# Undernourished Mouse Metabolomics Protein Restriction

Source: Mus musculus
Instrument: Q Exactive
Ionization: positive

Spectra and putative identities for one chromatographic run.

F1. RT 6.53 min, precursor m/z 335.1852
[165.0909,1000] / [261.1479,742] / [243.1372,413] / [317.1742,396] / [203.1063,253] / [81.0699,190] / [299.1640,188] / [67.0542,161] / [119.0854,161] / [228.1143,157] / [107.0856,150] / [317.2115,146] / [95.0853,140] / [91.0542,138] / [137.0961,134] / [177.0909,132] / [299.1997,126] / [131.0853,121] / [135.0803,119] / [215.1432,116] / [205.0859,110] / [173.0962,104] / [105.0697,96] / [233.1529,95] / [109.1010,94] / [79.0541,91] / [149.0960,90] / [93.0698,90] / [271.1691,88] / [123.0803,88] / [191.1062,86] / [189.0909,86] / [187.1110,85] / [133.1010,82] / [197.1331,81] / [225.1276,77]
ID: Composition C19H27O5+; not identified further. Class: Benzopyrans. Confidence 0.99.
Annotated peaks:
67.0542 C5H7+
79.0541 C6H7+
81.0699 C6H9+
91.0542 C7H7+
93.0698 C7H9+
95.0853 C7H11+
105.0697 C8H9+
107.0856 C8H11+
109.1010 C8H13+
119.0854 C9H11+
123.0803 C8H11O+
131.0853 C10H11+
133.1010 C10H13+
135.0803 C9H11O+
137.0961 C9H13O+
149.0960 C10H13O+
165.0909 C10H13O2+
173.0962 C12H13O+
177.0909 C11H13O2+
187.1110 C13H15O+
189.0909 C12H13O2+
191.1062 C12H15O2+
197.1331 C15H17+
203.1063 C13H15O2+
205.0859 C12H13O3+
215.1432 C15H19O+
225.1276 C16H17O+
228.1143 C15H16O2+•
233.1529 C15H21O2+
243.1372 C16H19O2+ loss of C3H8O3
261.1479 C16H21O3+ loss of C3H6O2
271.1691 C18H23O2+ loss of CH2O2 + H2O
299.1640 C19H23O3+ loss of 2 H2O
317.1742 C19H25O4+ loss of H2O

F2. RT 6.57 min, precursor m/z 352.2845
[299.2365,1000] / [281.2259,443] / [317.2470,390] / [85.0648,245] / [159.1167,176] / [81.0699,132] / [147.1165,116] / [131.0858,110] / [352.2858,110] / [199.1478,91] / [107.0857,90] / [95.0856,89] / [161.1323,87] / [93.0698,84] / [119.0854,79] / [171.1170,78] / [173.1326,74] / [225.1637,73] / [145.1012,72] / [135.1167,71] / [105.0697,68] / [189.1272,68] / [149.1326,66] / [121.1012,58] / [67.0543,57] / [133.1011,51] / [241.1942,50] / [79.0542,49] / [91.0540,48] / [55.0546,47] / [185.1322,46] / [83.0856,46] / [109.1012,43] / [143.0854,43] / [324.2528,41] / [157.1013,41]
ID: Ion C21H38NO3+, likely [M+NH4]+ of C21H34O3; structure open. Class: Steroids and steroid derivatives. Confidence 0.90.
Possible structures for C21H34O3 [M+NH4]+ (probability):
5alpha-pregnan-3alpha,11beta-diol-20-one, CC(=O)C1CCC2C3CCC4CC(O)CCC4(C)C3C(O)CC12C, p=0.14
CC(=O)C1CCC2C3CC(O)C4CC(O)CCC4(C)C3CCC12C, p=0.10
3alpha,12alpha-Dihydroxy-5beta-pregnan-20-one, CC(=O)C1CCC2C3CCC4CC(O)CCC4(C)C3CC(O)C12C, p=0.04
CC(=O)C1(O)CCC2C3CCC4CC(O)CCC4(C)C3CCC21C, p=0.04
something else, p=0.68
Annotated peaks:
55.0546 C4H7+
67.0543 C5H7+
79.0542 C6H7+
81.0699 C6H9+
83.0856 C6H11+
85.0648 C5H9O+
91.0540 C7H7+
93.0698 C7H9+
95.0856 C7H11+
105.0697 C8H9+
107.0857 C8H11+
109.1012 C8H13+
119.0854 C9H11+
121.1012 C9H13+
131.0858 C10H11+
133.1011 C10H13+
135.1167 C10H15+
143.0854 C11H11+
145.1012 C11H13+
147.1165 C11H15+
149.1326 C11H17+
157.1013 C12H13+
159.1167 C12H15+
161.1323 C12H17+
171.1170 C13H15+
173.1326 C13H17+
185.1322 C14H17+
189.1272 C13H17O+
241.1942 C18H25+
281.2259 C21H29+ loss of H9NO3
299.2365 C21H31O+ loss of 2 H2O + NH3
317.2470 C21H33O2+ loss of H2O + NH3
324.2528 C19H34NO3+ loss of C2H4
352.2858 C21H38NO3+ (precursor)

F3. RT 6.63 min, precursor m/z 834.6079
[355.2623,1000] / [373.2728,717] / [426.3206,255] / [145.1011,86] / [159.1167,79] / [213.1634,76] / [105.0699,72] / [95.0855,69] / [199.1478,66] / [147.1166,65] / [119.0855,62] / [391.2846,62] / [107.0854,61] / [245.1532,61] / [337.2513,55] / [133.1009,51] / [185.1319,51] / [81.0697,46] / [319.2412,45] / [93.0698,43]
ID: Composition C48H84NO10+; not identified further. Confidence 0.95.
Annotated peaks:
81.0697 C6H9+
93.0698 C7H9+
95.0855 C7H11+
105.0699 C8H9+
107.0854 C8H11+
119.0855 C9H11+
133.1009 C10H13+
145.1011 C11H13+
147.1166 C11H15+
159.1167 C12H15+
185.1319 C14H17+
199.1478 C15H19+
213.1634 C16H21+
245.1532 C16H21O2+
319.2412 C24H31+
337.2513 C24H33O+
355.2623 C24H35O2+
373.2728 C24H37O3+
391.2846 C24H39O4+
426.3206 C24H44NO5+

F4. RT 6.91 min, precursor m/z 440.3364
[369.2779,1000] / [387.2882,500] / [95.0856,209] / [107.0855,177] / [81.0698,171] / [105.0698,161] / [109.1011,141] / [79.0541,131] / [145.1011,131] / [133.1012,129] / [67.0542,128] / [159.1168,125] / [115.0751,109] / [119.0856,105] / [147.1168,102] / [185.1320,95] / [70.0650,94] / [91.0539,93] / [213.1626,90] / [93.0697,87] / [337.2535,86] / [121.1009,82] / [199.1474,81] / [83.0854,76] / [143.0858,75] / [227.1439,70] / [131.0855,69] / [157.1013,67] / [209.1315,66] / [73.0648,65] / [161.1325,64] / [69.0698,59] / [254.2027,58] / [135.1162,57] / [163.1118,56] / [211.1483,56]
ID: Composition C25H46NO5+; not identified further. Class: Steroids and steroid derivatives. Confidence 1.00.
Annotated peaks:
67.0542 C5H7+
69.0698 C5H9+
73.0648 C4H9O+
79.0541 C6H7+
81.0698 C6H9+
83.0854 C6H11+
91.0539 C7H7+
93.0697 C7H9+
95.0856 C7H11+
105.0698 C8H9+
107.0855 C8H11+
109.1011 C8H13+
115.0751 C6H11O2+
119.0856 C9H11+
121.1009 C9H13+
131.0855 C10H11+
133.1012 C10H13+
135.1162 C10H15+
143.0858 C11H11+
145.1011 C11H13+
147.1168 C11H15+
157.1013 C12H13+
159.1168 C12H15+
161.1325 C12H17+
163.1118 C11H15O+
185.1320 C14H17+
199.1474 C15H19+
209.1315 C16H17+
211.1483 C16H19+
213.1626 C16H21+
227.1439 C16H19O+
337.2535 C24H33O+
369.2779 C25H37O2+ loss of H9NO3
387.2882 C25H39O3+ loss of 2 H2O + NH3

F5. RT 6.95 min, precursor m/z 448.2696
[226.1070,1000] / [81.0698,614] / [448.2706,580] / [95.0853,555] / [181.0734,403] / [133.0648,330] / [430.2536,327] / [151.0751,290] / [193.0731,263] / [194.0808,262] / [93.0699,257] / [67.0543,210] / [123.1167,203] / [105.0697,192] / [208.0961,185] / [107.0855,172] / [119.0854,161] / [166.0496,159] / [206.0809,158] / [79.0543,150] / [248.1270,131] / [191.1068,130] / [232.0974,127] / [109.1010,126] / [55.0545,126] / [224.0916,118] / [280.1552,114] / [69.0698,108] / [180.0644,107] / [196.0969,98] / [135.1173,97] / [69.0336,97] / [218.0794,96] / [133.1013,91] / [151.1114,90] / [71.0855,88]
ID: Composition C25H38NO6+; not identified further. Confidence 0.97.
Annotated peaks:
55.0545 C4H7+
67.0543 C5H7+
69.0336 C4H5O+
69.0698 C5H9+
71.0855 C5H11+
79.0543 C6H7+
81.0698 C6H9+
93.0699 C7H9+
95.0853 C7H11+
105.0697 C8H9+
107.0855 C8H11+
109.1010 C8H13+
119.0854 C9H11+
123.1167 C9H15+
133.0648 C9H9O+
133.1013 C10H13+
135.1173 C10H15+
151.0751 C9H11O2+
151.1114 C10H15O+
166.0496 C8H8NO3+
180.0644 C9H10NO3+
181.0734 C9H11NO3+•
191.1068 C12H15O2+
193.0731 C10H11NO3+•
194.0808 C10H12NO3+
196.0969 C10H14NO3+
206.0809 C11H12NO3+
208.0961 C11H14NO3+
224.0916 C11H14NO4+
226.1070 C11H16NO4+
232.0974 C13H14NO3+
248.1270 C14H18NO3+
280.1552 C15H22NO4+
448.2706 C25H38NO6+ (precursor)

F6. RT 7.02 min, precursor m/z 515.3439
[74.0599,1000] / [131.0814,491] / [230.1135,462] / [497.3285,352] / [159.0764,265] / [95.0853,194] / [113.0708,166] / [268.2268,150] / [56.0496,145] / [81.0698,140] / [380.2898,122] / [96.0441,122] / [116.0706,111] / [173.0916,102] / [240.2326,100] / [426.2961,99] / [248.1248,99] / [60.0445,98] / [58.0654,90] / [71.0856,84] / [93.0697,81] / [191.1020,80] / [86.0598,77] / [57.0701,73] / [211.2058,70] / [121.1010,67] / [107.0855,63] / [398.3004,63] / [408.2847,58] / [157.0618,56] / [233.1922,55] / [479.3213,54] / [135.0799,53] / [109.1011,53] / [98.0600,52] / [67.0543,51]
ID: Ion C25H47N4O7+, likely [M+H]+ of C25H46N4O7; structure open. Class: Polypeptides. Confidence 0.97.
Possible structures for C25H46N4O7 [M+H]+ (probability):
CCCCCCCCCCCCCC(=O)NCC(=O)NCC(=O)NC(C(=O)NC(C)C(=O)O)C(C)O (in silico), p=0.17
something else, p=0.83
Annotated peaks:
56.0496 C3H6N+
57.0701 C4H9+
58.0654 C3H8N+
60.0445 C2H6NO+
67.0543 C5H7+
71.0856 C5H11+
74.0599 C3H8NO+
81.0698 C6H9+
86.0598 C4H8NO+
93.0697 C7H9+
95.0853 C7H11+
96.0441 C5H6NO+
98.0600 C5H8NO+
107.0855 C8H11+
109.1011 C8H13+
113.0708 C5H9N2O+
116.0706 C5H10NO2+
121.1010 C9H13+
131.0814 C5H11N2O2+
135.0799 C9H11O+
159.0764 C6H11N2O3+
173.0916 C7H13N2O3+
191.1020 C7H15N2O4+
211.2058 C14H27O+
230.1135 C9H16N3O4+
240.2326 C15H30NO+
268.2268 C16H30NO2+
380.2898 C21H38N3O3+
398.3004 C21H40N3O4+
408.2847 C22H38N3O4+
426.2961 C22H40N3O5+ loss of C3H7NO2
479.3213 C25H43N4O5+ loss of 2 H2O

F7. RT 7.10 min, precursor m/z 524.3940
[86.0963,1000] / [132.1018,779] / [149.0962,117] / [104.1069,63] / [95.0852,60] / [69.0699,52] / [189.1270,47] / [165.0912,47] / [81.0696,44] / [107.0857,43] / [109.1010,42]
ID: Ion formula probably C30H54NO6+. Another ion of the same compound would help confirm this. Confidence 0.57.
Annotated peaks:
69.0699 C5H9+
81.0696 C6H9+
86.0963 C5H12N+
95.0852 C7H11+
104.1069 C5H14NO+
107.0857 C8H11+
109.1010 C8H13+
132.1018 C6H14NO2+
149.0962 C10H13O+
165.0912 C10H13O2+
189.1270 C13H17O+

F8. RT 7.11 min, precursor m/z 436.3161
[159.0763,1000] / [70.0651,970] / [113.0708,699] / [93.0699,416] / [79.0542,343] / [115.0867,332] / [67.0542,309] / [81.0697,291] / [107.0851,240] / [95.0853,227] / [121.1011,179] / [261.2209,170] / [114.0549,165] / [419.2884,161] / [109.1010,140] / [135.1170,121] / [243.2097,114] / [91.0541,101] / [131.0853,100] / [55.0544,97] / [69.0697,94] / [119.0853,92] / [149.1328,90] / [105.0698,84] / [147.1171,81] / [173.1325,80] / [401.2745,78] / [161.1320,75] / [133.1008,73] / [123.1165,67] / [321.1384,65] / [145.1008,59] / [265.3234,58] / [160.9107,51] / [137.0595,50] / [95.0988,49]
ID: Ion C24H42N3O4+, likely [M+H]+ of C24H41N3O4; structure open. Class: Carboxylic acids and derivatives. Confidence 0.92.
Annotated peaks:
55.0544 C4H7+
67.0542 C5H7+
69.0697 C5H9+
70.0651 C4H8N+
79.0542 C6H7+
81.0697 C6H9+
91.0541 C7H7+
93.0699 C7H9+
95.0853 C7H11+
105.0698 C8H9+
107.0851 C8H11+
109.1010 C8H13+
113.0708 C5H9N2O+
114.0549 C5H8NO2+
115.0867 C5H11N2O+
119.0853 C9H11+
121.1011 C9H13+
123.1165 C9H15+
131.0853 C10H11+
133.1008 C10H13+
135.1170 C10H15+
137.0595 C8H9O2+
145.1008 C11H13+
147.1171 C11H15+
149.1328 C11H17+
159.0763 C6H11N2O3+
161.1320 C12H17+
173.1325 C13H17+
243.2097 C18H27+
261.2209 C18H29O+
419.2884 C24H39N2O4+ loss of NH3

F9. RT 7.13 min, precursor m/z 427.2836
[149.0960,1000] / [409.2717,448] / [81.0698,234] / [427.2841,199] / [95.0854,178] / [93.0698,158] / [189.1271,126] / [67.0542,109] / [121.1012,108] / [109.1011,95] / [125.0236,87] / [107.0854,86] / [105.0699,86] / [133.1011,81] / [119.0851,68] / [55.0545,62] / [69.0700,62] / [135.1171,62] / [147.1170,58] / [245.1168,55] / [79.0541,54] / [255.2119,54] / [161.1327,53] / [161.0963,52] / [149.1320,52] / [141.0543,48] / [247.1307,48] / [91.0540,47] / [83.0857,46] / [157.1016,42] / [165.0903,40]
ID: Ion formula probably C27H39O4+. Confidence 0.55.
Annotated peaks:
55.0545 C4H7+
67.0542 C5H7+
69.0700 C5H9+
79.0541 C6H7+
81.0698 C6H9+
83.0857 C6H11+
91.0540 C7H7+
93.0698 C7H9+
95.0854 C7H11+
105.0699 C8H9+
107.0854 C8H11+
109.1011 C8H13+
119.0851 C9H11+
121.1012 C9H13+
125.0236 C6H5O3+
133.1011 C10H13+
135.1171 C10H15+
141.0543 C7H9O3+
147.1170 C11H15+
149.0960 C10H13O+
149.1320 C11H17+
157.1016 C12H13+
161.0963 C11H13O+
161.1327 C12H17+
165.0903 C10H13O2+
189.1271 C13H17O+
245.1168 C15H17O3+
409.2717 C27H37O3+ loss of H2O
427.2841 C27H39O4+ (precursor)

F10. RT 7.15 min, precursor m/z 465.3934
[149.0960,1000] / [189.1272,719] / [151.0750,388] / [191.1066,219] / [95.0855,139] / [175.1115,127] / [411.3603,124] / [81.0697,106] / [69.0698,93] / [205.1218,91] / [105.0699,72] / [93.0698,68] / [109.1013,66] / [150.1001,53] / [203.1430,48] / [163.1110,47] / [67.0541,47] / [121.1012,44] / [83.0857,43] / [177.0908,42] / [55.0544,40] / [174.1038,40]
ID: Ion formula probably C29H53O4+. Confidence 0.77.
Annotated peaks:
55.0544 C4H7+
67.0541 C5H7+
69.0698 C5H9+
81.0697 C6H9+
83.0857 C6H11+
93.0698 C7H9+
95.0855 C7H11+
105.0699 C8H9+
109.1013 C8H13+
121.1012 C9H13+
149.0960 C10H13O+
151.0750 C9H11O2+
163.1110 C11H15O+
175.1115 C12H15O+
177.0908 C11H13O2+
189.1272 C13H17O+
191.1066 C12H15O2+
203.1430 C14H19O+
205.1218 C13H17O2+
411.3603 C29H47O+ loss of 3 H2O

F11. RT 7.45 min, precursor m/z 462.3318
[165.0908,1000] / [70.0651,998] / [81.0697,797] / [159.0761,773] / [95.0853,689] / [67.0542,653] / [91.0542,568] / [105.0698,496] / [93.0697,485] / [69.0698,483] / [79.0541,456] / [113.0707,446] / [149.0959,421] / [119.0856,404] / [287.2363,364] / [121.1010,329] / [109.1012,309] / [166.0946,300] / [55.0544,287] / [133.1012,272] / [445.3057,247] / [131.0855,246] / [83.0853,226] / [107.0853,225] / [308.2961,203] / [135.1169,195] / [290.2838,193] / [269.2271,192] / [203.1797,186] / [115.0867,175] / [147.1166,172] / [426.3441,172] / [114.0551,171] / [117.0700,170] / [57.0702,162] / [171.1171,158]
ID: Ion C26H44N3O4+, likely [M+H]+ of C26H43N3O4; structure open. Class: Carboxylic acids and derivatives. Confidence 0.91.
Annotated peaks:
55.0544 C4H7+
57.0702 C4H9+
67.0542 C5H7+
69.0698 C5H9+
70.0651 C4H8N+
79.0541 C6H7+
81.0697 C6H9+
83.0853 C6H11+
91.0542 C7H7+
93.0697 C7H9+
95.0853 C7H11+
105.0698 C8H9+
107.0853 C8H11+
109.1012 C8H13+
113.0707 C5H9N2O+
114.0551 C5H8NO2+
115.0867 C5H11N2O+
117.0700 C9H9+
119.0856 C9H11+
121.1010 C9H13+
131.0855 C10H11+
133.1012 C10H13+
135.1169 C10H15+
147.1166 C11H15+
149.0959 C10H13O+
159.0761 C6H11N2O3+
165.0908 C10H13O2+
171.1171 C13H15+
203.1797 C15H23+
269.2271 C20H29+
287.2363 C20H31O+
290.2838 C20H36N+
445.3057 C26H41N2O4+ loss of NH3

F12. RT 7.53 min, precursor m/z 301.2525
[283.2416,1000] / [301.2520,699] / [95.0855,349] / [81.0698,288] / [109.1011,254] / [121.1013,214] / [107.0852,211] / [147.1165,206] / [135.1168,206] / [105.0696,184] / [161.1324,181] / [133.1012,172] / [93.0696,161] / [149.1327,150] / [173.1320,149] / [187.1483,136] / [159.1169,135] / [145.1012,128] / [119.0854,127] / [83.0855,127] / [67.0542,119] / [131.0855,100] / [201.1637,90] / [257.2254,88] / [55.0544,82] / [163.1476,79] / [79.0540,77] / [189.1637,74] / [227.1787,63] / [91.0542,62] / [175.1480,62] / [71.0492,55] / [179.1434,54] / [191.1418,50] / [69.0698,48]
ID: Composition C21H33O+; not identified further. Class: Steroids and steroid derivatives. Confidence 1.00.
Annotated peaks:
55.0544 C4H7+
67.0542 C5H7+
69.0698 C5H9+
71.0492 C4H7O+
79.0540 C6H7+
81.0698 C6H9+
83.0855 C6H11+
91.0542 C7H7+
93.0696 C7H9+
95.0855 C7H11+
105.0696 C8H9+
107.0852 C8H11+
109.1011 C8H13+
119.0854 C9H11+
121.1013 C9H13+
131.0855 C10H11+
133.1012 C10H13+
135.1168 C10H15+
145.1012 C11H13+
147.1165 C11H15+
149.1327 C11H17+
159.1169 C12H15+
161.1324 C12H17+
163.1476 C12H19+
173.1320 C13H17+
175.1480 C13H19+
179.1434 C12H19O+
187.1483 C14H19+
189.1637 C14H21+
201.1637 C15H21+
227.1787 C17H23+ loss of C4H10O
257.2254 C19H29+ loss of C2H4O
283.2416 C21H31+ loss of H2O
301.2520 C21H33O+ (precursor)

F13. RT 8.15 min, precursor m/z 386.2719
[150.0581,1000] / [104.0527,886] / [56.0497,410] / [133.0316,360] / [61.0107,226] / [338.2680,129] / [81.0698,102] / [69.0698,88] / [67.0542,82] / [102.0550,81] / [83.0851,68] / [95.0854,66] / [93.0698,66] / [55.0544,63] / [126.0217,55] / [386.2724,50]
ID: [M+H]+ of FA 16:1 amide of methionine, C21H39NO3S; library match, given at the level the spectrum supports. Compound class: N-acyl amide.
Annotated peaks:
55.0544 C4H7+
56.0497 C3H6N+
61.0107 C2H5S+
67.0542 C5H7+
69.0698 C5H9+
81.0698 C6H9+
83.0851 C6H11+
93.0698 C7H9+
95.0854 C7H11+
102.0550 C4H8NO2+
104.0527 C4H10NS+
133.0316 C5H9O2S+
150.0581 C5H12NO2S+
338.2680 C20H36NO3+ loss of CH4S
386.2724 C21H40NO3S+ (precursor)
